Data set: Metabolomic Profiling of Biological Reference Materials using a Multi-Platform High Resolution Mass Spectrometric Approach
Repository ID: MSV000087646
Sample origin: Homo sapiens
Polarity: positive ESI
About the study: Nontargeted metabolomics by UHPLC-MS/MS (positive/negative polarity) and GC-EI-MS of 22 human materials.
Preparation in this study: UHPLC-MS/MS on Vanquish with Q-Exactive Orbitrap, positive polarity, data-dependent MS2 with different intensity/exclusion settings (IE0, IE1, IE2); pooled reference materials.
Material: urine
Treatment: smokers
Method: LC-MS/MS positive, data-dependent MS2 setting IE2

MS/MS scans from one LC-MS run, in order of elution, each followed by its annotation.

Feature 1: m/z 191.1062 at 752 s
[105.0695, 3] [C8H9+] [107.0490, 3] [C7H7O+] [117.0698, 10] [C9H9+] [119.0851, 3] [C9H11+] [121.1010, 3] [C9H13+] [131.0854, 16] [C10H11+] [135.0804, 3] [C9H11O+] [145.1009, 44] [C11H13+] [147.0803, 3] [C10H11O+] [155.0852, 3] [C12H11+] [163.0751, 14] [C10H11O2+] [163.1113, 11] [C11H15O+] [173.0959, 16] [C12H13O+] [191.1062, 100] [C12H15O2+ (precursor)]
Call: Ion formula C12H15O2+; adduct and structure open. Confidence 1.00.

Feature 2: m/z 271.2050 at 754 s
[81.0698, 5] [C6H9+] [97.0648, 11] [C6H9O+] [107.0854, 4] [C8H11+] [135.1166, 6] [C10H15+] [147.1164, 6] [C11H15+] [159.1164, 9] [C12H15+] [161.1325, 8] [C12H17+] [171.1165, 5] [C13H15+] [175.1481, 11] [C13H19+] [189.1272, 10] [C13H17O+] [197.1319, 6] [C15H17+] [213.1631, 5] [C16H21+] [253.1944, 37] [C19H25+] [271.2050, 100] [C19H27O+ (precursor)]
Call: Ion formula C19H27O+; adduct and structure open. Class: Steroids and steroid derivatives. Confidence 1.00.

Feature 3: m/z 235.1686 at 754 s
[81.0698, 35] [C6H9+] [95.0854, 42] [C7H11+] [109.1012, 40] [C8H13+] [121.1008, 29] [C9H13+] [135.1167, 24] [C10H15+] [139.0748, 28] [C8H11O2+] [167.1429, 79] [C11H19O+] [173.1323, 34] [C13H17+] [177.1270, 27] [C12H17O+] [177.1639, 22] [C13H21+] [191.1427, 42] [C13H19O+] [201.1267, 30] [C14H17O+] [201.1629, 22] [219.1378, 100] [C14H19O2+]
Call: Ion formula C15H23O2+; adduct and structure open. Confidence 1.00.

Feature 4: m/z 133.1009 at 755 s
[55.0544, 2] [67.0543, 2] [77.0416, 2] [79.0540, 3] [C6H7+] [87.0402, 1] [87.0997, 3] [88.0215, 4] [91.0542, 26] [C7H7+] [105.0697, 72] [C8H9+] [117.9228, 1] [118.1374, 1] [131.0855, 4] [133.1010, 100] [C10H13+ (precursor)]
Call: Ion formula C10H13+; adduct and structure open. Confidence 1.00.

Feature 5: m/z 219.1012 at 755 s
[119.0852, 4] [C9H11+] [121.0642, 4] [C8H9O+] [131.0851, 5] [C10H11+] [145.1011, 17] [C11H13+] [155.0850, 6] [C12H11+] [159.1171, 12] [163.0753, 29] [C10H11O2+] [173.0959, 28] [C12H13O+] [173.1325, 8] [191.1062, 20] [C12H15O2+] [191.1428, 8] [201.1276, 16] [201.1633, 9] [219.1006, 100] [C13H15O3+ (precursor)]
Call: Ion formula C13H15O3+; adduct and structure open. Confidence 1.00.

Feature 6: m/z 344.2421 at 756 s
[57.0700, 6] [C4H9+] [60.0810, 8] [C3H10N+] [71.0855, 12] [C5H11+] [85.0283, 9] [C4H5O2+] [113.1323, 3] [C8H17+] [123.1165, 3] [C9H15+] [141.1272, 3] [C9H17O+] [144.1015, 3] [C7H14NO2+] [145.0493, 3] [C6H9O4+] [181.0104, 3] [199.0210, 12] [200.0243, 9] [285.1692, 3] [C15H25O5+] [344.2424, 100] [C18H34NO5+ (precursor)]
Call: CAR 11:1;O, C18H33NO5, [M+H]+; acylcarnitine by its class-specific fragments. The places of the oxygens and of any double bond are not determined.

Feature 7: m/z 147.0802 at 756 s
[79.0542, 3] [C6H7+] [91.0541, 25] [C7H7+] [105.0697, 10] [C8H9+] [107.0492, 2] [C7H7O+] [117.0696, 4] [C9H9+] [119.0491, 1] [C8H7O+] [119.0854, 18] [C9H11+] [123.9640, 5] [124.0147, 11] [129.0695, 3] [C10H9+] [132.0571, 2] [137.0960, 3] [142.0251, 2] [147.0802, 100] [C10H11O+ (precursor)]
Call: Ion formula C10H11O+; adduct and structure open. Confidence 1.00.

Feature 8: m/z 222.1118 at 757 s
[76.0392, 8] [C2H6NO2+] [91.0540, 24] [C7H7+] [93.0333, 3] [105.0698, 4] [C8H9+] [117.0698, 5] [C9H9+] [119.0853, 94] [C9H11+] [129.0694, 5] [C10H9+] [147.0802, 100] [C10H11O+] [162.1357, 4] [176.1060, 12] [C11H14NO+] [176.1507, 4] [181.0712, 5] [204.1451, 4] [222.1116, 28] [C12H16NO3+ (precursor)]
Call: Ion formula C12H16NO3+; adduct and structure open. Class: Carboxylic acids and derivatives. Confidence 1.00.

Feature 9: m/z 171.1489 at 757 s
[55.0545, 3] [C4H7+] [69.0697, 2] [C5H9+] [72.0443, 25] [C3H6NO+] [81.0504, 1] [83.0853, 6] [C6H11+] [89.0708, 49] [C3H9N2O+] [100.0755, 2] [123.0800, 2] [125.0959, 2] [C8H13O+] [143.0852, 3] [148.0180, 1] [153.1267, 2] [171.1489, 100] [C9H19N2O+ (precursor)]
Call: C9H19N2O+; most likely C9H18N2O as [M+H]+. No structure assigned. Confidence 0.92.
Structure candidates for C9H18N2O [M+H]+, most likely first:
  3-Cyclohexyl-1,1-dimethylurea, CN(C)C(=O)NC1CCCCC1 37%
  other 63%

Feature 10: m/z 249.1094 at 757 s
[93.0697, 10] [C7H9+] [119.0853, 13] [C9H11+] [121.1009, 16] [C9H13+] [133.1013, 18] [C10H13+] [135.1165, 15] [C10H15+] [145.1010, 10] [C11H13+] [161.0959, 10] [C11H13O+] [189.1631, 20] [203.1064, 10] [207.1018, 35] [C12H15O3+] [231.1383, 13] [231.1739, 15] [232.1445, 13] [249.1088, 100] [C12H18NaO4+ (precursor)]
Call: Ion formula C12H18NaO4+; adduct and structure open. This ion alone may not settle the call. Confidence 0.95.

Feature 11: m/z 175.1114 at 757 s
[81.0696, 6] [C6H9+] [91.0544, 7] [C7H7+] [95.0853, 5] [C7H11+] [105.0697, 16] [C8H9+] [107.0853, 5] [C8H11+] [119.0775, 4] [119.0854, 31] [C9H11+] [131.0857, 7] [C10H11+] [133.0646, 6] [C9H9O+] [133.1010, 30] [C10H13+] [147.0807, 6] [C10H11O+] [147.1167, 16] [C11H15+] [157.1009, 12] [C12H13+] [175.1115, 100] [C12H15O+ (precursor)]
Call: Ion formula C12H15O+; adduct and structure open. Confidence 1.00.

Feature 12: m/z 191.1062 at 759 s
[91.0540, 4] [C7H7+] [105.0699, 3] [C8H9+] [107.0489, 4] [C7H7O+] [117.0696, 24] [C9H9+] [119.0853, 3] [C9H11+] [121.1008, 3] [C9H13+] [131.0854, 12] [C10H11+] [145.1009, 68] [C11H13+] [149.0954, 3] [C10H13O+] [163.0751, 9] [C10H11O2+] [163.1114, 9] [C11H15O+] [173.0955, 10] [C12H13O+] [173.1317, 3] [191.1062, 100] [C12H15O2+ (precursor)]
Call: Ion formula C12H15O2+; adduct and structure open. Confidence 1.00.

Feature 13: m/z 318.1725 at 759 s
[69.0699, 31] [C5H9+] [81.0698, 23] [C6H9+] [88.0391, 72] [C3H6NO2+] [95.0854, 41] [C7H11+] [96.0279, 19] [127.0208, 21] [C6H7OS+] [137.1323, 28] [C10H17+] [145.0314, 39] [C6H9O2S+] [161.1322, 42] [C12H17+] [169.1042, 78] [C10H17S+] [179.1427, 28] [C12H19O+] [211.1148, 37] [C12H19OS+] [229.1252, 100] [C12H21O2S+] [318.1711, 26] [C15H28NO4S+ (precursor)]
Call: C15H28NO4S+; most likely C15H27NO4S as [M+H]+. No structure assigned. Class: Carboxylic acids and derivatives. Confidence 0.75.
Structure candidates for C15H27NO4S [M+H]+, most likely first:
  CCCCCCC=CCC(CC(=O)O)SCC(N)C(=O)O (in silico) 5%
  CCCCCCCC1CC(SCC(N)C(=O)O)CC(=O)O1 (in silico) 5%
  other 90%

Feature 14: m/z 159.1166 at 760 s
[55.0545, 10] [C4H7+] [55.9346, 3] [76.9328, 2] [85.0283, 5] [91.0541, 12] [C7H7+] [105.0697, 3] [C8H9+] [117.0697, 61] [C9H9+] [117.9592, 8] [128.9504, 2] [131.0853, 16] [C10H11+] [131.1175, 8] [135.9698, 3] [144.0928, 4] [159.1165, 100] [C12H15+ (precursor)]
Call: Ion formula C12H15+; adduct and structure open. Confidence 0.99.

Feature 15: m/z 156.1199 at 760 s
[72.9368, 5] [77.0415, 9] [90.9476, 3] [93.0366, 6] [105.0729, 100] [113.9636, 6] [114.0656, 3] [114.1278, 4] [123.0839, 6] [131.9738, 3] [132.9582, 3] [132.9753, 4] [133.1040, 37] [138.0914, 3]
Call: No annotation.

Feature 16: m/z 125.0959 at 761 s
[55.0181, 100] [C3H3O+] [55.0545, 31] [C4H7+] [69.0335, 3] [69.0699, 9] [C5H9+] [73.0283, 5] [79.0541, 6] [C6H7+] [81.0697, 6] [C6H9+] [83.0490, 4] [C5H7O+] [96.0680, 5] [97.0283, 5] [97.0758, 11] [102.0217, 16] [120.0324, 8] [125.0964, 13] [C8H13O+ (precursor)]
Call: Ion formula C8H13O+; adduct and structure open. May be an in-source fragment. Confidence 1.00.

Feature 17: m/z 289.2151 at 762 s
[95.0854, 20] [C7H11+] [107.0854, 19] [C8H11+] [109.1009, 46] [C8H13+] [121.1012, 17] [C9H13+] [123.1166, 18] [C9H15+] [151.0750, 65] [C9H11O2+] [159.1167, 19] [C12H15+] [163.0753, 46] [C10H11O2+] [189.0907, 23] [C12H13O2+] [215.1792, 37] [C16H23+] [253.1950, 83] [C19H25+] [271.1695, 34] [271.2050, 100] [C19H27O+] [289.2157, 100] [C19H29O2+ (precursor)]
Call: Ion formula C19H29O2+; adduct and structure open. Confidence 0.99.

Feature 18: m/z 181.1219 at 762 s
[81.0698, 22] [C6H9+] [93.0698, 17] [C7H9+] [107.0852, 18] [C8H11+] [116.9717, 29] [121.1010, 100] [C9H13+] [122.0961, 21] [124.0506, 16] [135.1166, 28] [C10H15+] [139.9877, 21] [142.0614, 13] [145.1012, 13] [C11H13+] [163.1113, 41] [C11H15O+] [163.1484, 21] [181.1215, 40] [C11H17O2+ (precursor)]
Call: Ion formula C11H17O2+; adduct and structure open. Confidence 1.00.
Structure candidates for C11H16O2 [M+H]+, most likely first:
  Dihydroactinidiolide, CC1(C)CCCC2(C)OC(=O)C=C12 35%
  7E,10-undecadien-4-olide, C=CCC=CCCC1CCC(=O)O1 4%
  other 61%

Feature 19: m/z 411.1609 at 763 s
[184.0731, 5] [199.0216, 10] [C6H8NaO6+] [235.1299, 100] [C12H20NaO3+] [235.1642, 9]
Call: C18H28NaO9+; most likely C18H28O9 as [M+Na]+. No structure assigned. Confidence 0.99.

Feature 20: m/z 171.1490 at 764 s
[55.0544, 2] [69.0699, 2] [C5H9+] [72.0444, 29] [C3H6NO+] [83.0854, 5] [C6H11+] [89.0708, 53] [C3H9N2O+] [90.0548, 1] [128.0624, 1] [129.0696, 2] [130.0077, 2] [130.0502, 1] [140.9274, 1] [143.0854, 3] [156.0636, 2] [171.1490, 100] [C9H19N2O+ (precursor)]
Call: C9H19N2O+; most likely C9H18N2O as [M+H]+. No structure assigned. Confidence 0.91.
Structure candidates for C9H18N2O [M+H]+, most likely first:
  3-Cyclohexyl-1,1-dimethylurea, CN(C)C(=O)NC1CCCCC1 37%
  other 63%

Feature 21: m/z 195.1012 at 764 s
[79.0541, 5] [C6H7+] [93.0697, 11] [C7H9+] [107.0854, 11] [C8H11+] [109.0647, 8] [C7H9O+] [121.0650, 5] [C8H9O+] [125.0231, 6] [C6H5O3+] [131.0854, 5] [C10H11+] [135.0803, 100] [C9H11O+] [135.1166, 21] [139.0390, 6] [C7H7O3+] [149.0959, 15] [C10H13O+] [177.0908, 15] [C11H13O2+] [177.1272, 8] [195.1014, 57] [C11H15O3+ (precursor)]
Call: Ion formula C11H15O3+; adduct and structure open. Confidence 1.00.

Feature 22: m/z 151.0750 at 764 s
[67.0543, 5] [C5H7+] [81.0699, 7] [C6H9+] [91.0540, 3] [C7H7+] [93.0698, 5] [C7H9+] [95.0492, 3] [C6H7O+] [95.0854, 14] [C7H11+] [105.0698, 5] [C8H9+] [107.0853, 3] [C8H11+] [109.0646, 3] [C7H9O+] [109.1010, 4] [123.0802, 24] [C8H11O+] [128.0189, 6] [133.1012, 5] [151.0751, 100] [C9H11O2+ (precursor)]
Call: Ion formula C9H11O2+; adduct and structure open. Confidence 1.00.

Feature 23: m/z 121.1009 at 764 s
[53.0390, 5] [C4H5+] [55.0545, 9] [C4H7+] [65.0386, 14] [C5H5+] [67.0544, 7] [C5H7+] [79.0541, 43] [C6H7+] [81.0698, 3] [91.0541, 21] [C7H7+] [93.0332, 6] [93.0698, 100] [C7H9+] [95.0490, 12] [103.0540, 9] [105.0448, 4] [105.0699, 19] [C8H9+] [121.1010, 79] [C9H13+ (precursor)]
Call: Ion formula C9H13+; adduct and structure open. Confidence 1.00.

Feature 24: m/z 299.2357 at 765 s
[85.0645, 11] [C5H9O+] [95.0854, 6] [C7H11+] [130.0495, 8] [135.1163, 7] [C10H15+] [147.1166, 7] [C11H15+] [159.1163, 7] [C12H15+] [171.1165, 6] [C13H15+] [185.1320, 6] [C14H17+] [199.1478, 6] [C15H19+] [225.1626, 7] [C17H21+] [255.2091, 9] [271.2050, 27] [C19H27O+] [281.2258, 36] [C21H29+] [299.2357, 100] [C21H31O+ (precursor)]
Call: Ion formula C21H31O+; adduct and structure open. Class: Steroids and steroid derivatives. Confidence 1.00.

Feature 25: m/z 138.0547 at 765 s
[55.9346, 6] [68.0494, 4] [C4H6N+] [69.0335, 26] [C4H5O+] [82.0650, 9] [C5H8N+] [82.0731, 3] [88.9684, 2] [96.0442, 77] [C5H6NO+] [96.0888, 3] [97.0281, 6] [C5H5O2+] [110.0600, 6] [C6H8NO+] [121.0283, 4] [C7H5O2+] [128.9503, 7] [138.0548, 100] [C7H8NO2+ (precursor)]
Call: Ion formula C7H8NO2+; adduct and structure open. May be an in-source fragment. Confidence 1.00.

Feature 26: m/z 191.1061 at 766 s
[107.0489, 2] [C7H7O+] [117.0697, 5] [C9H9+] [131.0854, 5] [C10H11+] [135.0802, 6] [C9H11O+] [135.1164, 2] [C10H15+] [145.1010, 17] [C11H13+] [147.1166, 2] [C11H15+] [149.0961, 2] [C10H13O+] [163.0750, 6] [C10H11O2+] [163.1114, 9] [C11H15O+] [173.0959, 10] [C12H13O+] [173.1320, 3] [176.0835, 2] [C11H12O2+•] [191.1062, 100] [C12H15O2+ (precursor)]
Call: Ion formula C12H15O2+; adduct and structure open. Confidence 1.00.

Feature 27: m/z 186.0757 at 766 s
[84.0444, 4] [C4H6NO+] [85.0283, 5] [C4H5O2+] [96.0443, 5] [C5H6NO+] [97.0280, 3] [98.0600, 9] [C5H8NO+] [109.0281, 3] [114.0549, 6] [C5H8NO2+] [126.0547, 39] [C6H8NO2+] [127.0395, 4] [C6H7O3+] [138.0548, 100] [C7H8NO2+] [140.0710, 4] [144.0653, 40] [C6H10NO3+] [168.0656, 21] [C8H10NO3+] [186.0759, 37] [C8H12NO4+ (precursor)]
Call: Ion formula C8H12NO4+; adduct and structure open. Class: Organooxygen compounds. Confidence 1.00.
Structure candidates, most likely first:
  N-acetylglucosamine, CC(=O)NC1C(O)OC(CO)C(O)C1O as [M+H-2H2O]+ 30%
  N-Acetyl-D-Mannosamine, CC(=O)NC(C=O)C(O)C(O)C(O)CO as [M+H-2H2O]+ 13%
  CC(=O)NC1C2OCC(O2)C(O)C1O as [M+H-H2O]+ 9%
  2-Acetamidoglucal, CC(=O)NC1=COC(CO)C(O)C1O as [M+H-H2O]+ 8%
  CC(=O)NC1=CC(O)C(CO)OC1O as [M+H-H2O]+ 6%
  other 34%

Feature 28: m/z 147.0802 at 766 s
[64.9274, 2] [67.0542, 2] [C5H7+] [91.0541, 42] [C7H7+] [105.0697, 14] [C8H9+] [117.0700, 4] [C9H9+] [119.0490, 3] [C8H7O+] [119.0854, 17] [C9H11+] [122.0185, 2] [123.9641, 10] [124.0147, 26] [129.0697, 3] [C10H9+] [137.0960, 16] [142.0254, 5] [147.0804, 100] [C10H11O+ (precursor)]
Call: Ion formula C10H11O+; adduct and structure open. Confidence 1.00.

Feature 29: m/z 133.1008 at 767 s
[55.0545, 3] [C4H7+] [79.0543, 2] [87.0994, 2] [88.0214, 3] [91.0541, 39] [C7H7+] [92.0803, 3] [95.0649, 1] [105.0696, 71] [C8H9+] [131.0855, 9] [133.1010, 100] [C10H13+ (precursor)]
Call: Ion formula C10H13+; adduct and structure open. Confidence 1.00.

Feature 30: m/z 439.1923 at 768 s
[163.1486, 2] [181.0104, 4] [199.0208, 18] [C6H8NaO6+] [217.0314, 41] [C6H10NaO7+] [223.1666, 2] [245.1508, 38] [C14H22NaO2+] [245.1756, 3] [263.1612, 100] [C14H24NaO3+] [263.2018, 3] [439.1939, 18] [C20H32NaO9+ (precursor)]
Call: C20H32NaO9+; most likely C20H32O9 as [M+Na]+. No structure assigned. Confidence 0.96.

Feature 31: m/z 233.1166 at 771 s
[105.0700, 4] [C8H9+] [129.0697, 4] [C10H9+] [131.0855, 6] [C10H11+] [145.1013, 9] [C11H13+] [147.0802, 3] [169.1008, 11] [C13H13+] [171.0804, 6] [C12H11O+] [173.0959, 6] [C12H13O+] [187.1116, 7] [C13H15O+] [189.1273, 5] [C13H17O+] [197.0962, 8] [C14H13O+] [215.1064, 89] [C14H15O2+] [215.1419, 3] [233.1166, 100] [C14H17O3+ (precursor)]
Call: Ion formula C14H17O3+; adduct and structure open. Confidence 1.00.

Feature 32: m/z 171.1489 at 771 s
[55.0545, 3] [C4H7+] [69.0699, 2] [72.0444, 28] [C3H6NO+] [73.0286, 1] [83.0854, 6] [C6H11+] [89.0708, 50] [C3H9N2O+] [100.0755, 2] [107.0856, 1] [129.0697, 2] [135.1168, 1] [143.0854, 3] [156.0634, 2] [156.0926, 1] [171.1490, 100] [C9H19N2O+ (precursor)]
Call: C9H19N2O+; most likely C9H18N2O as [M+H]+. No structure assigned. Confidence 0.91.
Structure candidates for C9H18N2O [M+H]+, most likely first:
  3-Cyclohexyl-1,1-dimethylurea, CN(C)C(=O)NC1CCCCC1 37%
  other 63%

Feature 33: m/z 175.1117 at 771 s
[81.0699, 4] [C6H9+] [91.0543, 10] [C7H7+] [93.0698, 3] [C7H9+] [95.0855, 3] [C7H11+] [105.0699, 10] [C8H9+] [119.0856, 16] [C9H11+] [129.0698, 5] [C10H9+] [131.0853, 10] [C10H11+] [133.0649, 6] [C9H9O+] [133.1009, 28] [C10H13+] [147.0804, 3] [C10H11O+] [147.1166, 18] [C11H15+] [157.1011, 19] [C12H13+] [175.1116, 100] [C12H15O+ (precursor)]
Call: Ion formula C12H15O+; adduct and structure open. Confidence 1.00.
